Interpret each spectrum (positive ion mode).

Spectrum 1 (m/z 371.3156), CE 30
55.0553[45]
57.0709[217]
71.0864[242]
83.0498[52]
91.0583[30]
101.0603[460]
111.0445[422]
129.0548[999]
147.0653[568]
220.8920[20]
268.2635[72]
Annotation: C22H42O4, seen as [M+H]+. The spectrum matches Di(2-ethylhexyl) adipate, CCCCC(CC)COC(=O)CCCCC(=O)OCC(CC)CCCC (MSI level 2). Stereochemistry is not determined. Retention 3.3 min.
Peaks: 147.0653 C6H11O4+ | 129.0548 C6H9O3+ | 111.0445 C6H7O2+ | 101.0603 C5H9O2+ | 83.0498 C5H7O+ | 71.0864 C5H11+ | 57.0709 C4H9+ (*CCCC) | 55.0553 C4H7+

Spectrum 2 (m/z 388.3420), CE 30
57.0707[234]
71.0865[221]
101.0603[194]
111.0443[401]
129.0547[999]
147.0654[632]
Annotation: The ion is C22H46NO4+. Likely class: Fatty Acyls. Confidence 1.00. Retention 3.3 min.
Peaks: 147.0654 C6H11O4+ | 129.0547 C6H9O3+ | 111.0443 C6H7O2+ | 101.0603 C5H9O2+ | 71.0865 C5H11+ | 57.0707 C4H9+

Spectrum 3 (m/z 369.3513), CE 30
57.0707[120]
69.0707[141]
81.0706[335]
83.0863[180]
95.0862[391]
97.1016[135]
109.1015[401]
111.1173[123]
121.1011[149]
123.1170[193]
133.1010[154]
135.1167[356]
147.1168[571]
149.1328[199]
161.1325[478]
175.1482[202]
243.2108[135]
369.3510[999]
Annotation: The ion is C27H45+. Likely class: Steroids and steroid derivatives. Confidence 1.00. Retention 3.3 min.
Peaks: 369.3510 C27H45+ (precursor) | 243.2108 C18H27+ | 175.1482 C13H19+ | 161.1325 C12H17+ | 149.1328 C11H17+ | 147.1168 C11H15+ | 135.1167 C10H15+ | 133.1010 C10H13+ | 123.1170 C9H15+ | 121.1011 C9H13+ | 111.1173 C8H15+ | 109.1015 C8H13+ | 97.1016 C7H13+ | 95.0862 C7H11+ | 83.0863 C6H11+ | 81.0706 C6H9+ | 69.0707 C5H9+ | 57.0707 C4H9+

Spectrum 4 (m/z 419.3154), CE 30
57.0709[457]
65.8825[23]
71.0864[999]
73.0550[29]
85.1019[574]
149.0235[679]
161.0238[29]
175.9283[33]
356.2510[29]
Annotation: Formula C26H42O4 ([M+H]+), rings plus double bonds: 6. No structure assigned. Retention 3.4 min.
Peaks: 149.0235 C8H5O3+ | 85.1019 C6H13+ | 71.0864 C5H11+ | 57.0709 C4H9+

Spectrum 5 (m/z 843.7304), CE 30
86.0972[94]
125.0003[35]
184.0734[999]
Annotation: SM 44:1;O2, C49H99N2O6P, [M+H]+; sphingomyelin by its class-specific fragments. Only the total of carbons and double bonds is known. Retention 3.4 min.
Peaks: 184.0734 C5H15NO4P+ | 86.0972 C5H12N+

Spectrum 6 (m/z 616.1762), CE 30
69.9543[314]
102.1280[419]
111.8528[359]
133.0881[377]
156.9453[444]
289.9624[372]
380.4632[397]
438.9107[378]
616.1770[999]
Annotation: No confident match or formula. Retention 3.4 min.

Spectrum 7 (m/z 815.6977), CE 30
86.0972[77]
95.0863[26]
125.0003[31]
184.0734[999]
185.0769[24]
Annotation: SM 42:1;O2, C47H95N2O6P, [M+H]+; sphingomyelin by its class-specific fragments. Only the total of carbons and double bonds is known. Retention 3.4 min.
Peaks: 184.0734 C5H15NO4P+ | 86.0972 C5H12N+

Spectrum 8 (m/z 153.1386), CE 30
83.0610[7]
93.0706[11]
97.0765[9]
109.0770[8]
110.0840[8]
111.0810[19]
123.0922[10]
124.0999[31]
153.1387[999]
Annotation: The ion is C9H17N2+. Confidence 0.97. Retention 3.4 min.
Peaks: 153.1387 C9H17N2+ (precursor) | 123.0922 C7H11N2+ | 109.0770 C6H9N2+ | 97.0765 C5H9N2+ | 93.0706 C7H9+ | 83.0610 C4H7N2+

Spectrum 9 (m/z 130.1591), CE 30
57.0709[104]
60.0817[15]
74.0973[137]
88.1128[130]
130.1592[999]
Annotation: The ion is C8H20N+. Likely class: Organonitrogen compounds. Confidence 1.00. Retention 3.4 min.
Peaks: 130.1592 C8H20N+ (precursor) | 88.1128 C5H14N+ | 74.0973 C4H12N+ | 60.0817 C3H10N+ | 57.0709 C4H9+

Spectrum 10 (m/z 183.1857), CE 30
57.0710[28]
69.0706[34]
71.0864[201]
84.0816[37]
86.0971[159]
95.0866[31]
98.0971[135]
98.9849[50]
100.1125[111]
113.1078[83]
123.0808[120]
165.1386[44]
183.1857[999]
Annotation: The ion is C11H23N2+. Confidence 0.95. Retention 3.4 min.
Peaks: 183.1857 C11H23N2+ (precursor) | 113.1078 C6H13N2+ | 100.1125 C6H14N+ | 98.0971 C6H12N+ | 95.0866 C7H11+ | 86.0971 C5H12N+ | 84.0816 C5H10N+ | 71.0864 C5H11+ | 69.0706 C5H9+ | 57.0710 C4H9+
Candidates for C11H22N2 [M+H]+, with the chance of each: N,N'-dipentylmethanediimine, CCCCCN=C=NCCCCC: 0.10 | something else: 0.90

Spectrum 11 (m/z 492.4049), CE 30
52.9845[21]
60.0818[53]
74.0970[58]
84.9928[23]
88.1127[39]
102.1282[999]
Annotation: Best ion formula, uncertain: C30H54NO4+. Confidence 0.65. Retention 3.4 min.
Peaks: 102.1282 C6H16N+ | 74.0970 C4H12N+ | 60.0818 C3H10N+

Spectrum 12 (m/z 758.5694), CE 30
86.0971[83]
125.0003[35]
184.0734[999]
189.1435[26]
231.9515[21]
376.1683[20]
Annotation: PC 34:2, C42H80NO8P, [M+H]+; phosphatidylcholine by its class-specific fragments. Retention 3.5 min.
Peaks: 184.0734 C5H15NO4P+ | 86.0971 C5H12N+

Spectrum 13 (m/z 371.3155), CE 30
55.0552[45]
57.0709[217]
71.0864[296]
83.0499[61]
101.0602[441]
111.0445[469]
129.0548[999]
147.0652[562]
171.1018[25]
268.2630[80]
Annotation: Neutral formula C22H42O4 ([M+H]+); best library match Di(2-ethylhexyl) adipate, SMILES CCCCC(CC)COC(=O)CCCCC(=O)OCC(CC)CCCC. Belongs to Lipids and lipid-like molecules > Fatty Acyls. Retention 3.5 min.
Peaks: 147.0652 C6H11O4+ | 129.0548 C6H9O3+ | 111.0445 C6H7O2+ | 101.0602 C5H9O2+ | 83.0499 C5H7O+ | 71.0864 C5H11+ | 57.0709 C4H9+ (*CCCC) | 55.0552 C4H7+

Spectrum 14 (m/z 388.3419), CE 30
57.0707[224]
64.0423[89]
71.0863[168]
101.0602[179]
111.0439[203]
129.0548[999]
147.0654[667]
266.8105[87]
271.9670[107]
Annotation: The ion is C22H46NO4+. Likely class: Fatty Acyls. Confidence 1.00. Retention 3.5 min.
Peaks: 147.0654 C6H11O4+ | 129.0548 C6H9O3+ | 111.0439 C6H7O2+ | 101.0602 C5H9O2+ | 71.0863 C5H11+ | 57.0707 C4H9+

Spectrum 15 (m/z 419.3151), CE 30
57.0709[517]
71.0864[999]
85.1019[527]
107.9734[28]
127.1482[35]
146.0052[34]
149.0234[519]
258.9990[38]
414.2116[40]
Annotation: Precursor ion composition C26H43O4+; no structure assigned. Retention 3.5 min.
Peaks: 149.0234 C8H5O3+ | 85.1019 C6H13+ | 71.0864 C5H11+ | 57.0709 C4H9+

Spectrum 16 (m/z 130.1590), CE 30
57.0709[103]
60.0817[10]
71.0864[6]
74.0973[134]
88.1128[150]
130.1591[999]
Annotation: The ion is C8H20N+. Likely class: Organonitrogen compounds. Confidence 0.99. Retention 3.6 min.
Peaks: 130.1591 C8H20N+ (precursor) | 88.1128 C5H14N+ | 74.0973 C4H12N+ | 71.0864 C5H11+ | 60.0817 C3H10N+ | 57.0709 C4H9+

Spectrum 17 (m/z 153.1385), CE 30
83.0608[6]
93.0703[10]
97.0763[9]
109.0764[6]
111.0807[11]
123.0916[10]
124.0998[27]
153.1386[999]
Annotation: The ion is C9H17N2+. Confidence 0.97. Retention 3.6 min.
Peaks: 153.1386 C9H17N2+ (precursor) | 123.0916 C7H11N2+ | 109.0764 C6H9N2+ | 97.0763 C5H9N2+ | 93.0703 C7H9+ | 83.0608 C4H7N2+

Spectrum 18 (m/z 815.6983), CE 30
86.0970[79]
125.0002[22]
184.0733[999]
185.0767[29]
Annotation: Fragments are those of a sphingomyelin. Mass fits SM 42:1;O2, C47H95N2O6P, as [M+H]+. Sum composition; the individual chains are not resolved. Retention 3.6 min.
Peaks: 184.0733 C5H15NO4P+ | 86.0970 C5H12N+

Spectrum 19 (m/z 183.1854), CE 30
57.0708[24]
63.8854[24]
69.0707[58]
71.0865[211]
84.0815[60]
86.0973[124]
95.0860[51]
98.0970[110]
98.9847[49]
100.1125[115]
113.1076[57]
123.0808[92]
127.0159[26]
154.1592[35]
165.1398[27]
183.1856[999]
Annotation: The ion is C11H23N2+. Confidence 0.95. Retention 3.6 min.
Peaks: 183.1856 C11H23N2+ (precursor) | 154.1592 C10H20N+ | 113.1076 C6H13N2+ | 100.1125 C6H14N+ | 98.0970 C6H12N+ | 95.0860 C7H11+ | 86.0973 C5H12N+ | 84.0815 C5H10N+ | 71.0865 C5H11+ | 69.0707 C5H9+ | 57.0708 C4H9+
Candidates for C11H22N2 [M+H]+, with the chance of each: N,N'-dipentylmethanediimine, CCCCCN=C=NCCCCC: 0.10 | something else: 0.90

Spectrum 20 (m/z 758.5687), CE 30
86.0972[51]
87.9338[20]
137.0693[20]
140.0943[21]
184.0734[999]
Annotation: Lipid: PC 34:2 (C42H80NO8P, [M+H]+). Sum composition; the individual chains are not resolved. Retention 3.6 min.
Peaks: 184.0734 C5H15NO4P+ | 86.0972 C5H12N+

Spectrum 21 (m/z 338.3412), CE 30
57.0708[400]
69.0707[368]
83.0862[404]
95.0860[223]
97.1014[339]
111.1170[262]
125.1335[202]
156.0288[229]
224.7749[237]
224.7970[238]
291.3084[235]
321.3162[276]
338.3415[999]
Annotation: The ion is C22H44NO+. Confidence 0.98. Retention 3.7 min.
Peaks: 338.3415 C22H44NO+ (precursor) | 321.3162 C22H41O+ | 125.1335 C9H17+ | 111.1170 C8H15+ | 97.1014 C7H13+ | 95.0860 C7H11+ | 83.0862 C6H11+ | 69.0707 C5H9+ | 57.0708 C4H9+

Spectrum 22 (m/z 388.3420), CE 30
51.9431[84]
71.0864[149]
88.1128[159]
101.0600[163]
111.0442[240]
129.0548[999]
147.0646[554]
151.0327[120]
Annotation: Di(2-ethylhexyl) adipate, CCCCC(CC)COC(=O)CCCCC(=O)OCC(CC)CCCC; C22H42O4, [M+NH4]+. No standard was run. Likely class: Fatty Acyls. Confidence 0.91. Retention 3.7 min.
Peaks: 129.0548 C6H9O3+ | 111.0442 C6H7O2+ | 101.0600 C5H9O2+ | 71.0864 C5H11+
Candidates for C22H42O4 [M+NH4]+, with the chance of each: Di(2-ethylhexyl) adipate, CCCCC(CC)COC(=O)CCCCC(=O)OCC(CC)CCCC: 0.91 | something else: 0.09

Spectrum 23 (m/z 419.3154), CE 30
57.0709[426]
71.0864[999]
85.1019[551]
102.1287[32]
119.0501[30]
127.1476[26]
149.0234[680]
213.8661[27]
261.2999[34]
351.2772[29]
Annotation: The ion is best explained as C26H43O4+. Retention 3.7 min.
Peaks: 149.0234 C8H5O3+ | 85.1019 C6H13+ | 71.0864 C5H11+ | 57.0709 C4H9+

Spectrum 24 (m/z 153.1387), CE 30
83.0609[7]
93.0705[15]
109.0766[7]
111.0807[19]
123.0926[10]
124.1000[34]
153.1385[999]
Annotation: The ion is C9H17N2+. Confidence 0.97. Retention 3.7 min.
Peaks: 153.1385 C9H17N2+ (precursor) | 123.0926 C7H11N2+ | 109.0766 C6H9N2+ | 93.0705 C7H9+ | 83.0609 C4H7N2+

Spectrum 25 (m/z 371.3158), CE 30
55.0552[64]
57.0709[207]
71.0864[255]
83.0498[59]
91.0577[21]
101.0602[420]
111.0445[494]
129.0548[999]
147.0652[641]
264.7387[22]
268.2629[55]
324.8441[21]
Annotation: [M+H]+, C22H42O4, C(CC)(CCCC)COC(=O)CCCCC(=O)OCC(CC)CCCC, Di(2-ethylhexyl) adipate [level 2] A positional isomer or stereoisomer could give the same spectrum. Retention 3.7 min.
Peaks: 147.0652 C6H11O4+ | 129.0548 C6H9O3+ | 111.0445 C6H7O2+ | 101.0602 C5H9O2+ | 83.0498 C5H7O+ | 71.0864 C5H11+ | 57.0709 C4H9+ (*CCCC) | 55.0552 C4H7+

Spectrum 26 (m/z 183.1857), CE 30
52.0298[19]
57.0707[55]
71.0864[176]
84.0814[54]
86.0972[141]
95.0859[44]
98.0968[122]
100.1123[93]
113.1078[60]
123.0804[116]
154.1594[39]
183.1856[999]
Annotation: The ion is C11H23N2+. Confidence 0.95. Retention 3.7 min.
Peaks: 183.1856 C11H23N2+ (precursor) | 154.1594 C10H20N+ | 113.1078 C6H13N2+ | 100.1123 C6H14N+ | 98.0968 C6H12N+ | 95.0859 C7H11+ | 86.0972 C5H12N+ | 84.0814 C5H10N+ | 71.0864 C5H11+ | 57.0707 C4H9+
Candidates for C11H22N2 [M+H]+, with the chance of each: N,N'-dipentylmethanediimine, CCCCCN=C=NCCCCC: 0.10 | something else: 0.90

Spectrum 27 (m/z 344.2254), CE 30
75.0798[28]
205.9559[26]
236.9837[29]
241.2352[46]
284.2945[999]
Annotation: Unknown. Retention 3.7 min.

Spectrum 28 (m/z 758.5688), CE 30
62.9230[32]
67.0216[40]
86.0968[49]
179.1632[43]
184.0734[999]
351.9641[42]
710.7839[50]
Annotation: Lipid: PC 34:2 (C42H80NO8P, [M+H]+). Only the total of carbons and double bonds is known. Retention 3.8 min.
Peaks: 184.0734 C5H15NO4P+ | 86.0968 C5H12N+

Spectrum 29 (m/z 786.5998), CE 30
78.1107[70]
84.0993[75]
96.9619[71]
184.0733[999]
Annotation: The ion is C44H85NO8P+. Likely class: Glycerophospholipids. Confidence 1.00. Retention 3.8 min.
Peaks: 184.0733 C5H15NO4P+

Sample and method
Sample origin: Homo sapiens
Mass spectrometer: Thermo Q Exactive Orbitrap
Extract: methanol
Material: whole blood
Method: reversed-phase C18, positive mode
Clinical group: MSUD after liver transplant
This injection: chromatography: Reversed phase; Phenomenex Kinetex C18 (30 x 2.1mm,1.7um); sample source: Whole blood
Study: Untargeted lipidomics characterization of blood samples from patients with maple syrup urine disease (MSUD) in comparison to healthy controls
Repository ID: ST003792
